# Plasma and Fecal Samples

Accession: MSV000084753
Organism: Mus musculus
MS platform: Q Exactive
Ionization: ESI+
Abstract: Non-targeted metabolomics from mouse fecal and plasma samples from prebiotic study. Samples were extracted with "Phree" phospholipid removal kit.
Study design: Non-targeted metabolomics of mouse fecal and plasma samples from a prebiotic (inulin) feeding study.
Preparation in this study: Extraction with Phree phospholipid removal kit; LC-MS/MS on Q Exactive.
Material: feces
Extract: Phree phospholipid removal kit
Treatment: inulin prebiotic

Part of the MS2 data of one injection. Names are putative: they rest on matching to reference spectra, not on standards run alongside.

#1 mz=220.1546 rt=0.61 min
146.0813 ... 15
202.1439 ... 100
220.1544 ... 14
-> Level 3: related to the [M+H]+ ion of a known compound, CCCC(C)NC(C=O)C(O)C(O)C(O)CO, with -CH2O (-30.0106 Da). (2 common, 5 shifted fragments) So [M+H]+ of C10H21NO4. The formula is firmer than the structure.
Assigned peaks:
- m/z 220.1544 C10H22NO4+ (precursor)
- m/z 202.1439 C10H20NO3+

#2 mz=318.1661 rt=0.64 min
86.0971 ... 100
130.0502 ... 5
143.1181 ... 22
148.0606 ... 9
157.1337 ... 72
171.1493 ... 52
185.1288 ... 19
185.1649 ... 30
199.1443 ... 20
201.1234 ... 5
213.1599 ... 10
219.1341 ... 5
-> Ion C13H24N3O6+, likely [M+H]+ of C13H23N3O6; structure open.
Assigned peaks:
- m/z 219.1341 C9H19N2O4+
- m/z 213.1599 C11H21N2O2+
- m/z 201.1234 C9H17N2O3+
- m/z 199.1443 C10H19N2O2+
- m/z 185.1649 C10H21N2O+
- m/z 185.1288 C9H17N2O2+
- m/z 171.1493 C9H19N2O+
- m/z 157.1337 C8H17N2O+
- m/z 148.0606 C5H10NO4+
- m/z 143.1181 C7H15N2O+
- m/z 130.0502 C5H8NO3+
- m/z 86.0971 C5H12N+

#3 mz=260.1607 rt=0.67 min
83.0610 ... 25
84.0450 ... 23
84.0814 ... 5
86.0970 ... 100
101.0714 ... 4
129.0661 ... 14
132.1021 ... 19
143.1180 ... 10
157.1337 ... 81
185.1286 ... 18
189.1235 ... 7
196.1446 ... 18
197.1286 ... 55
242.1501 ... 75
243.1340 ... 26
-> Ion C11H22N3O4+, likely [M+H]+ of C11H21N3O4; structure open.
Possible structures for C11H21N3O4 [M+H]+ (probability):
- Gln-Ile, CCC(C)C(NC(=O)C(N)CCC(N)=O)C(=O)O (0.10)
- Gln-Leu, CC(C)CC(NC(=O)C(N)CCC(N)=O)C(=O)O (0.06)
- other (0.84)
Assigned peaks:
- m/z 243.1340 C11H19N2O4+
- m/z 242.1501 C11H20N3O3+
- m/z 197.1286 C10H17N2O2+
- m/z 196.1446 C10H18N3O+
- m/z 189.1235 C8H17N2O3+
- m/z 185.1286 C9H17N2O2+
- m/z 157.1337 C8H17N2O+
- m/z 143.1180 C7H15N2O+
- m/z 132.1021 C6H14NO2+
- m/z 129.0661 C5H9N2O2+
- m/z 101.0714 C4H9N2O+
- m/z 86.0970 C5H12N+
- m/z 84.0814 C5H10N+
- m/z 84.0450 C4H6NO+
- m/z 83.0610 C4H7N2+

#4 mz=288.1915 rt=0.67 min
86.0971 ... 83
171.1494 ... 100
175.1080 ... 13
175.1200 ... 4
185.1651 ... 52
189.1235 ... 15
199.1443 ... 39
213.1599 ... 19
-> Ion C13H26N3O4+, likely [M+H]+ of C13H25N3O4; structure open.
Assigned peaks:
- m/z 213.1599 C11H21N2O2+
- m/z 199.1443 C10H19N2O2+
- m/z 189.1235 C8H17N2O3+
- m/z 185.1651 C10H21N2O+
- m/z 175.1080 C7H15N2O3+
- m/z 171.1494 C9H19N2O+
- m/z 86.0971 C5H12N+

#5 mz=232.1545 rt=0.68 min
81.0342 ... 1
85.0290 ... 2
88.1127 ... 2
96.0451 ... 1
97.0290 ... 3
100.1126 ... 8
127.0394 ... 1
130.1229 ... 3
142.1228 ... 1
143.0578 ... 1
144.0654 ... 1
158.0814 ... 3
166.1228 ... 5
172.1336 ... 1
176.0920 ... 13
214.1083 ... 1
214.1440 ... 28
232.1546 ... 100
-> Composition C11H22NO4+; not identified further.
Assigned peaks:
- m/z 232.1546 C11H22NO4+ (precursor)
- m/z 214.1440 C11H20NO3+
- m/z 176.0920 C7H14NO4+
- m/z 172.1336 C9H18NO2+
- m/z 166.1228 C10H16NO+
- m/z 158.0814 C7H12NO3+
- m/z 144.0654 C6H10NO3+
- m/z 142.1228 C8H16NO+
- m/z 130.1229 C7H16NO+
- m/z 127.0394 C6H7O3+
- m/z 100.1126 C6H14N+
- m/z 97.0290 C5H5O2+
- m/z 96.0451 C5H6NO+
- m/z 88.1127 C5H14N+
- m/z 85.0290 C4H5O2+
- m/z 81.0342 C5H5O+

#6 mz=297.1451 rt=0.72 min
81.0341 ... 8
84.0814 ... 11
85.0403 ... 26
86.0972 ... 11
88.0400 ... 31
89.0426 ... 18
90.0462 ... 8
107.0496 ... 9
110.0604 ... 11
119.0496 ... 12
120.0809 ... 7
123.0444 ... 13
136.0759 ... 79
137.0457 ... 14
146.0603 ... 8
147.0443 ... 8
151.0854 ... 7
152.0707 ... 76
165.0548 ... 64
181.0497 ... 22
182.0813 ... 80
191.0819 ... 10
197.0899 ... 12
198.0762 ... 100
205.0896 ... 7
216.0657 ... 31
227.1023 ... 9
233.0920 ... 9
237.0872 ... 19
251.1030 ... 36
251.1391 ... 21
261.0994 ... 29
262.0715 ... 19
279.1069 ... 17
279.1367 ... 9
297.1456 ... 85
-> Ion C14H21N2O5+, likely [M+H]+ of C14H20N2O5; structure open.
Assigned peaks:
- m/z 297.1456 C14H21N2O5+ (precursor)
- m/z 261.0994 C14H15NO4+•
- m/z 251.1391 C13H19N2O3+
- m/z 251.1030 C12H15N2O4+
- m/z 237.0872 C11H13N2O4+
- m/z 233.0920 C12H13N2O3+
- m/z 227.1023 C10H15N2O4+
- m/z 216.0657 C12H10NO3+
- m/z 198.0762 C9H12NO4+
- m/z 191.0819 C10H11N2O2+
- m/z 182.0813 C9H12NO3+
- m/z 181.0497 C9H9O4+
- m/z 165.0548 C9H9O3+
- m/z 152.0707 C8H10NO2+
- m/z 147.0443 C9H7O2+
- m/z 146.0603 C9H8NO+
- m/z 136.0759 C8H10NO+
- m/z 123.0444 C7H7O2+
- m/z 120.0809 C8H10N+
- m/z 119.0496 C8H7O+
- m/z 110.0604 C6H8NO+
- m/z 107.0496 C7H7O+
- m/z 88.0400 C3H6NO2+
- m/z 86.0972 C5H12N+
- m/z 85.0403 C3H5N2O+
- m/z 84.0814 C5H10N+
- m/z 81.0341 C5H5O+

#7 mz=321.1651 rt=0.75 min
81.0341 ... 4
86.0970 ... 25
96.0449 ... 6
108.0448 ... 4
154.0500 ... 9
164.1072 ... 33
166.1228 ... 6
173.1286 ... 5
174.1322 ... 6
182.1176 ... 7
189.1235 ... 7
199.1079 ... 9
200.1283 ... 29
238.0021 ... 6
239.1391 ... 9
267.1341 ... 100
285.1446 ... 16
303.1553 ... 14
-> Ion C13H25N2O7+, likely [M+H]+ of C13H24N2O7; structure open.
Assigned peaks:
- m/z 303.1553 C13H23N2O6+
- m/z 285.1446 C13H21N2O5+
- m/z 267.1341 C13H19N2O4+
- m/z 239.1391 C12H19N2O3+
- m/z 200.1283 C10H18NO3+
- m/z 199.1079 C9H15N2O3+
- m/z 189.1235 C8H17N2O3+
- m/z 182.1176 C10H16NO2+
- m/z 173.1286 C8H17N2O2+
- m/z 166.1228 C10H16NO+
- m/z 164.1072 C10H14NO+
- m/z 154.0500 C7H8NO3+
- m/z 108.0448 C6H6NO+
- m/z 96.0449 C5H6NO+
- m/z 86.0970 C5H12N+
- m/z 81.0341 C5H5O+

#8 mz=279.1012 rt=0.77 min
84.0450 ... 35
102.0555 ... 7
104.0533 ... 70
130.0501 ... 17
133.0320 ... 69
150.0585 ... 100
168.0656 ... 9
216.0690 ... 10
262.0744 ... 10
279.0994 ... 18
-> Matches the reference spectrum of gamma-Glutamylmethionine. Formula C10H18N2O5S, ion [M+H]+, structure CSCCC(NC(=O)CCC(N)C(=O)O)C(=O)O.
Assigned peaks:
- m/z 279.0994 C10H19N2O5S+ (precursor)
- m/z 262.0744 C10H16NO5S+
- m/z 216.0690 C9H14NO3S+
- m/z 168.0656 C8H10NO3+
- m/z 150.0585 C5H12NO2S+ (piece *NC(CCSC)C(=O)O)
- m/z 133.0320 C5H9O2S+ (piece *C(CCSC)C(=O)O)
- m/z 130.0501 C5H8NO3+ (piece *C(=O)CCC(N)C(=O)O)
- m/z 104.0533 C4H10NS+
- m/z 102.0555 C4H8NO2+ (piece *CCC(N)C(=O)O)
- m/z 84.0450 C4H6NO+

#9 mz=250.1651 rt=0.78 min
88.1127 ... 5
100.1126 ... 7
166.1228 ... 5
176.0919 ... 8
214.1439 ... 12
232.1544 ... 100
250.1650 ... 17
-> Ion C11H24NO5+, likely [M+H]+ of C11H23NO5; structure open.
Possible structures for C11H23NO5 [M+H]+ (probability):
- 3,4,5,6-tetrahydroxy-2-(pentylamino)hexanal, CCCCCNC(C=O)C(O)C(O)C(O)CO (0.09)
- CC(C)CCNCC1OC(O)(CO)C(O)C1O (0.04)
- CC(C)CCNC(C=O)C(O)C(O)C(O)CO (in silico) (0.03)
- other (0.84)
Assigned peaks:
- m/z 250.1650 C11H24NO5+ (precursor)
- m/z 232.1544 C11H22NO4+
- m/z 214.1439 C11H20NO3+
- m/z 176.0919 C7H14NO4+
- m/z 166.1228 C10H16NO+
- m/z 100.1126 C6H14N+
- m/z 88.1127 C5H14N+

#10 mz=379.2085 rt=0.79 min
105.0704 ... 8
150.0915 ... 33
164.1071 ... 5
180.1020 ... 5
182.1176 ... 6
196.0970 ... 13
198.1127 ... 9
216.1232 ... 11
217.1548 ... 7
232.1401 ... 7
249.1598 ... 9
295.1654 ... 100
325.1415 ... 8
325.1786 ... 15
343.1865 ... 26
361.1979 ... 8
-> Ion C16H31N2O8+, likely [M+H]+ of C16H30N2O8; structure open. Likely class: Carboxylic acids and derivatives.
Possible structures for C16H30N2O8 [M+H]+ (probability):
- CC(C)C(NC(=O)C(NCC(=O)C(O)C(O)C(O)CO)C(C)C)C(=O)O (in silico) (0.15)
- CC(C)C(NC(=O)C(NCC1(O)OCC(O)C(O)C1O)C(C)C)C(=O)O (in silico) (0.04)
- other (0.81)
Assigned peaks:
- m/z 361.1979 C16H29N2O7+
- m/z 343.1865 C16H27N2O6+
- m/z 295.1654 C15H23N2O4+
- m/z 249.1598 C14H21N2O2+
- m/z 217.1548 C10H21N2O3+
- m/z 216.1232 C10H18NO4+
- m/z 198.1127 C10H16NO3+
- m/z 196.0970 C10H14NO3+
- m/z 182.1176 C10H16NO2+
- m/z 180.1020 C10H14NO2+
- m/z 164.1071 C10H14NO+
- m/z 150.0915 C9H12NO+
- m/z 105.0704 C8H9+

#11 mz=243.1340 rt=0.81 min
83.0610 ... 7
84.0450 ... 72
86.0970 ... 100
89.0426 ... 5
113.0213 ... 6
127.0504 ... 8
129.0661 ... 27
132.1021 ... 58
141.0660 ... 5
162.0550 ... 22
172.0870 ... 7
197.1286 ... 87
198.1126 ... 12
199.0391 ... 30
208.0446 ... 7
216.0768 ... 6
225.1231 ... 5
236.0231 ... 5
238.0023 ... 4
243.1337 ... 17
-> Composition C11H19N2O4+; not identified further. Likely class: Carboxylic acids and derivatives.
Assigned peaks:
- m/z 243.1337 C11H19N2O4+ (precursor)
- m/z 225.1231 C11H17N2O3+
- m/z 198.1126 C10H16NO3+
- m/z 197.1286 C10H17N2O2+
- m/z 162.0550 C9H8NO2+
- m/z 141.0660 C6H9N2O2+
- m/z 132.1021 C6H14NO2+
- m/z 129.0661 C5H9N2O2+
- m/z 127.0504 C5H7N2O2+
- m/z 86.0970 C5H12N+
- m/z 84.0450 C4H6NO+
- m/z 83.0610 C4H7N2+

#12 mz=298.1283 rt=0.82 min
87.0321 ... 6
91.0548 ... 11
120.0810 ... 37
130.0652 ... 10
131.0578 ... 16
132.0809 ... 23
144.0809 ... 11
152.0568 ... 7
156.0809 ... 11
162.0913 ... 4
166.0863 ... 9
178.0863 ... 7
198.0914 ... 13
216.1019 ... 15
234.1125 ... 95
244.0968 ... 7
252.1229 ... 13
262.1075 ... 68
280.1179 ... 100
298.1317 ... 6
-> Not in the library, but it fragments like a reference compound (O=CC(NC(Cc1ccccc1)C(=O)O)C(O)C(O)C(O)CO) offset by -30.0106 = -CH2O. 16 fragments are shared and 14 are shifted. Formula C14H19NO6, [M+H]+. The formula is firmer than the structure.
Assigned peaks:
- m/z 298.1317 C14H20NO6+ (precursor)
- m/z 280.1179 C14H18NO5+
- m/z 262.1075 C14H16NO4+
- m/z 252.1229 C13H18NO4+
- m/z 244.0968 C14H14NO3+
- m/z 234.1125 C13H16NO3+
- m/z 216.1019 C13H14NO2+
- m/z 198.0914 C13H12NO+
- m/z 178.0863 C10H12NO2+
- m/z 166.0863 C9H12NO2+
- m/z 162.0913 C10H12NO+
- m/z 156.0809 C11H10N+
- m/z 144.0809 C10H10N+
- m/z 132.0809 C9H10N+
- m/z 130.0652 C9H8N+
- m/z 120.0810 C8H10N+
- m/z 91.0548 C7H7+

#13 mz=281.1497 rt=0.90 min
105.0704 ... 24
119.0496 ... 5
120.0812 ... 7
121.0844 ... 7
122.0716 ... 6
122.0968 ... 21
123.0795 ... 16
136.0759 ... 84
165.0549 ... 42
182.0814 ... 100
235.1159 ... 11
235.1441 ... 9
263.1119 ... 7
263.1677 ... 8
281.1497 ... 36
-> Composition C14H21N2O4+; not identified further. Likely class: Carboxylic acids and derivatives.
Assigned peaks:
- m/z 281.1497 C14H21N2O4+ (precursor)
- m/z 235.1441 C13H19N2O2+
- m/z 182.0814 C9H12NO3+
- m/z 165.0549 C9H9O3+
- m/z 136.0759 C8H10NO+
- m/z 122.0968 C8H12N+
- m/z 120.0812 C8H10N+
- m/z 119.0496 C8H7O+
- m/z 105.0704 C8H9+

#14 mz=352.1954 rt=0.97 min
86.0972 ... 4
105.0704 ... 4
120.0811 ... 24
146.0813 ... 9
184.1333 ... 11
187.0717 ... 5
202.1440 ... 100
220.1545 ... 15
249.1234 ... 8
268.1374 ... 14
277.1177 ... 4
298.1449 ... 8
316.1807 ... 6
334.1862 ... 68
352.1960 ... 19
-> Ion C15H30NO8+, likely [M+H]+ of C15H29NO8; structure open.
Assigned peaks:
- m/z 352.1960 C15H30NO8+ (precursor)
- m/z 334.1862 C15H28NO7+
- m/z 220.1545 C10H22NO4+
- m/z 202.1440 C10H20NO3+
- m/z 184.1333 C10H18NO2+
- m/z 146.0813 C6H12NO3+
- m/z 120.0811 C8H10N+
- m/z 105.0704 C8H9+
- m/z 86.0972 C5H12N+

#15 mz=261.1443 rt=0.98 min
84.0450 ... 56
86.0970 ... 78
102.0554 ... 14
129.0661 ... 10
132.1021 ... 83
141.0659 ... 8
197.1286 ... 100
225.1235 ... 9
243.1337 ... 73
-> Ion C11H21N2O5+, likely [M+H]+ of C11H20N2O5; structure open. Likely class: Carboxylic acids and derivatives.
Possible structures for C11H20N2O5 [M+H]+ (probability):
- glutamylisoleucine, CCC(C)C(NC(=O)C(N)CCC(=O)O)C(=O)O (0.43)
- Glu-Leu, CC(C)CC(NC(=O)C(N)CCC(=O)O)C(=O)O (0.03)
- gamma-Glu-Ile, CCC(C)C(NC(=O)CCC(N)C(=O)O)C(=O)O (0.03)
- other (0.51)
Assigned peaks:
- m/z 243.1337 C11H19N2O4+
- m/z 225.1235 C11H17N2O3+
- m/z 197.1286 C10H17N2O2+
- m/z 141.0659 C6H9N2O2+
- m/z 132.1021 C6H14NO2+
- m/z 129.0661 C5H9N2O2+
- m/z 102.0554 C4H8NO2+
- m/z 86.0970 C5H12N+
- m/z 84.0450 C4H6NO+

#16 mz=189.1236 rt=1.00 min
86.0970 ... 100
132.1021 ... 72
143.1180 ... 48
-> Ion C8H17N2O3+, likely [M+H]+ of C8H16N2O3; structure open.
Possible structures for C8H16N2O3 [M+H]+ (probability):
- Gly-Ile, CCC(C)C(NC(=O)CN)C(=O)O (0.16)
- Gly-Leu, CC(C)CC(NC(=O)CN)C(=O)O (0.12)
- other (0.72)
Assigned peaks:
- m/z 143.1180 C7H15N2O+
- m/z 132.1021 C6H14NO2+
- m/z 86.0970 C5H12N+

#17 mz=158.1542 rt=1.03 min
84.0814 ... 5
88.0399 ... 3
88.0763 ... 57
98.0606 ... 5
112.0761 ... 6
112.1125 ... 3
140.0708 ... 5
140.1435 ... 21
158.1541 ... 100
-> Ion C9H20NO+, likely [M+H]+ of C9H19NO; structure open.
Possible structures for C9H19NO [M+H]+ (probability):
- N-pentylbutanamide, CCCCCNC(=O)CCC (0.10)
- other (0.90)
Assigned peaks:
- m/z 158.1541 C9H20NO+ (precursor)
- m/z 140.1435 C9H18N+
- m/z 112.1125 C7H14N+
- m/z 88.0763 C4H10NO+
- m/z 84.0814 C5H10N+

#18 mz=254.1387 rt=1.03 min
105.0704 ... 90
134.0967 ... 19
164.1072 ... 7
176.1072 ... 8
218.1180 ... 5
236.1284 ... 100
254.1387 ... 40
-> Level 3: related to the [M+H]+ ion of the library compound, OCC(O)C(O)C(O)CNCCc1ccccc1, with -H2 (-2.0157 Da). (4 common, 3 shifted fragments) That gives C13H19NO4 ([M+H]+). Likely change: two fewer hydrogens (one more ring or double bond).
Assigned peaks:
- m/z 254.1387 C13H20NO4+ (precursor)
- m/z 236.1284 C13H18NO3+
- m/z 218.1180 C13H16NO2+
- m/z 164.1072 C10H14NO+
- m/z 134.0967 C9H12N+
- m/z 105.0704 C8H9+
